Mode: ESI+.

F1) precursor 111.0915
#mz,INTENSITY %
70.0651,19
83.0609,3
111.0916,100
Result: Ion formula C6H11N2+; adduct and structure open. Confidence 1.00. RT = 4.1 min Energy setting: 50.

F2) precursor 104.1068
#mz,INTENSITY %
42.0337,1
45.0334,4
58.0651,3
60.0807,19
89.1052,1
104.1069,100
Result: Ion formula C5H14NO+; adduct and structure open. Class: Organonitrogen compounds. Confidence 1.00. RT = 4.2 min Energy setting: 50.

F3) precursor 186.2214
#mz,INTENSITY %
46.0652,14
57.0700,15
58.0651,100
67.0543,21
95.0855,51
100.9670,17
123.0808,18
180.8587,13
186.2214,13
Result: Assigned ions: 58.0651 C3H8N+, 57.0700 C4H9+, 46.0652 C2H8N+. Ion formula C12H28N+; adduct and structure open. Class: Organonitrogen compounds. Confidence 0.99. RT = 4.2 min Energy setting: 50.

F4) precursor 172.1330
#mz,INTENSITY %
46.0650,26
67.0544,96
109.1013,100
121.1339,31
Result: Fragments: 109.1013 C8H13+, 67.0544 C5H7+, 46.0650 C2H8N+. Likely formula C9H17NO2 ([M+H]+, ion C9H18NO2+). Confidence 0.90. RT = 4.2 min Energy setting: 50.
Candidates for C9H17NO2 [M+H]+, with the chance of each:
- 0.29 1-Amino-4-ethylcyclohexanecarboxylic acid, CCC1CCC(N)(C(=O)O)CC1
- 0.71 not listed

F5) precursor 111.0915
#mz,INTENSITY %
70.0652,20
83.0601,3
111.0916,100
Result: Ion formula C6H11N2+; adduct and structure open. Confidence 1.00. RT = 4.2 min Energy setting: 50.

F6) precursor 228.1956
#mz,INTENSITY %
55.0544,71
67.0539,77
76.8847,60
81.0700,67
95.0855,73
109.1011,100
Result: Ion formula C13H26NO2+; adduct and structure open. Confidence 1.00. RT = 4.3 min Energy setting: 50.

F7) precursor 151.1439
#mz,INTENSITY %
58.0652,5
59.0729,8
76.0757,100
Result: Ion formula C6H19N2O2+; adduct and structure open. Class: Organonitrogen compounds. Confidence 1.00. RT = 4.1 min Energy setting: 50.

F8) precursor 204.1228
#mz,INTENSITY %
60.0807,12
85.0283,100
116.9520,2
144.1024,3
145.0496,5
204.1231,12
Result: Neutral losses: C3H9N (trimethylamine) to 145.0496, C2H4O2 (acetic acid) to 144.1024. Diagnostic: 85.0283 acylcarnitine marker, 60.0807 protonated trimethylamine. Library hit: Acetylcarnitine; C9H17NO4; [M+H]+; CC(=O)OC(CC(=O)[O-])C[N+](C)(C)C. In shorthand, CAR 2:0. Belongs to Lipids and lipid-like molecules / Fatty Acyls. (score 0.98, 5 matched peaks). RT = 4.2 min Energy setting: 50.

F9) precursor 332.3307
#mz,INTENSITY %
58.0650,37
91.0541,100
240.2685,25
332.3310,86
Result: Benzyl-dimethyl-tetradecylammonium, CCCCCCCCCCCCCC[N+](C)(C)Cc1ccccc1 or a close isomer (C23H42N, [M]+). Class: Benzene and substituted derivatives. Confidence 0.97. RT = 4.1 min Energy setting: 50.
Candidates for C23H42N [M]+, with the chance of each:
- 0.97 Benzyl-dimethyl-tetradecylammonium, CCCCCCCCCCCCCC[N+](C)(C)Cc1ccccc1
- 0.03 not listed

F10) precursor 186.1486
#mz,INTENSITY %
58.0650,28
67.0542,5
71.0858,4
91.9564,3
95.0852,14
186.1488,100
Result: Fragments: 95.0852 C7H11+, 67.0542 C5H7+, 58.0650 C3H8N+. Ion formula C10H20NO2+; adduct and structure open. Confidence 1.00. RT = 4.2 min Energy setting: 50.

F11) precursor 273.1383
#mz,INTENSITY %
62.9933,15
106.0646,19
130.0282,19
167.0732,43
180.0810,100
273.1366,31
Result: Assigned ions: 180.0810 C13H10N+, 106.0646 C7H8N+. Likely formula C19H16N2 ([M+H]+, ion C19H17N2+). Confidence 0.87. RT = 4.2 min Energy setting: 50.
Candidates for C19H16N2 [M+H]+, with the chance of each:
- 0.30 9-(2-pyridin-2-ylethyl)carbazole, c1ccc(CCn2c3ccccc3c3ccccc32)nc1
- 0.18 9-(2-pyridin-4-ylethyl)carbazole, c1ccc2c(c1)c1ccccc1n2CCc1ccncc1
- 0.05 3-(carbazol-9-ylmethyl)aniline, Nc1cccc(Cn2c3ccccc3c3ccccc32)c1
- 0.47 not listed

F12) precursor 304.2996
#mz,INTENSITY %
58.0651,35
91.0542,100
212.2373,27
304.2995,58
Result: Benzododecinium, CCCCCCCCCCCC[N+](C)(C)Cc1ccccc1 or a close isomer (C21H38N, [M]+). Class: Benzene and substituted derivatives. Confidence 0.97. RT = 4.2 min Energy setting: 50.
Candidates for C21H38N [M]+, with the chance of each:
- 0.97 Benzododecinium, CCCCCCCCCCCC[N+](C)(C)Cc1ccccc1
- 0.03 not listed

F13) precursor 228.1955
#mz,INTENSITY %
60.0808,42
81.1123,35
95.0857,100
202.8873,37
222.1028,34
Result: Ion formula C13H26NO2+; adduct and structure open. Confidence 0.98. RT = 4.2 min Energy setting: 50.

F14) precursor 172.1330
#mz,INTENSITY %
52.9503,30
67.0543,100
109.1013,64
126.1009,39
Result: Ion formula C9H18NO2+; adduct and structure open. Class: Carboxylic acids and derivatives. Confidence 1.00. RT = 4.3 min Energy setting: 50.

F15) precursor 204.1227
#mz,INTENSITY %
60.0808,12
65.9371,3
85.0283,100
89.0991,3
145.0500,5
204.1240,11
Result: Ion formula C9H18NO4+; adduct and structure open. Class: Carboxylic acids and derivatives. Confidence 1.00. RT = 4.2 min Energy setting: 50.

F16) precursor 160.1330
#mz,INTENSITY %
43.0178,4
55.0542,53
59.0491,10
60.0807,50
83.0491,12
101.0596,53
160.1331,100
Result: Assigned ions: 101.0596 C5H9O2+, 60.0807 C3H10N+, 55.0542 C4H7+. Ion formula C8H18NO2+; adduct and structure open. Confidence 1.00. RT = 4.2 min Energy setting: 50.

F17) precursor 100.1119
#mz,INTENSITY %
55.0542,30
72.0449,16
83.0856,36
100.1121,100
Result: Main product ions: 83.0856 C6H11+, 55.0542 C4H7+. Ion formula C6H14N+; adduct and structure open. Class: Organonitrogen compounds. Confidence 1.00. RT = 4.2 min Energy setting: 50.

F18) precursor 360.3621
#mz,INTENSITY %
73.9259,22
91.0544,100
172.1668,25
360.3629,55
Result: Ion formula C25H46N+; adduct and structure open. Class: Benzene and substituted derivatives. Confidence 0.95. RT = 4.2 min Energy setting: 50.

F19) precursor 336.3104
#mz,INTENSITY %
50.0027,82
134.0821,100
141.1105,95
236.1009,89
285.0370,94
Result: Unknown. RT = 4.2 min Energy setting: 50.

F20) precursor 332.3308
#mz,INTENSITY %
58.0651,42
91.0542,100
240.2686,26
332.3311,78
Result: Benzyl-dimethyl-tetradecylammonium, CCCCCCCCCCCCCC[N+](C)(C)Cc1ccccc1 or a close isomer (C23H42N, [M]+). Class: Benzene and substituted derivatives. Confidence 0.97. RT = 4.2 min Energy setting: 50.
Candidates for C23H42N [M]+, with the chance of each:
- 0.97 Benzyl-dimethyl-tetradecylammonium, CCCCCCCCCCCCCC[N+](C)(C)Cc1ccccc1
- 0.03 not listed

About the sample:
Organism or sample type: Homo sapiens (uninfected)
MS platform: Thermo Orbitrap Exploris 240
Material: red blood cells
Health: uninfected
Time: 8 h
Treatment: vehicle (DMSO)
Sample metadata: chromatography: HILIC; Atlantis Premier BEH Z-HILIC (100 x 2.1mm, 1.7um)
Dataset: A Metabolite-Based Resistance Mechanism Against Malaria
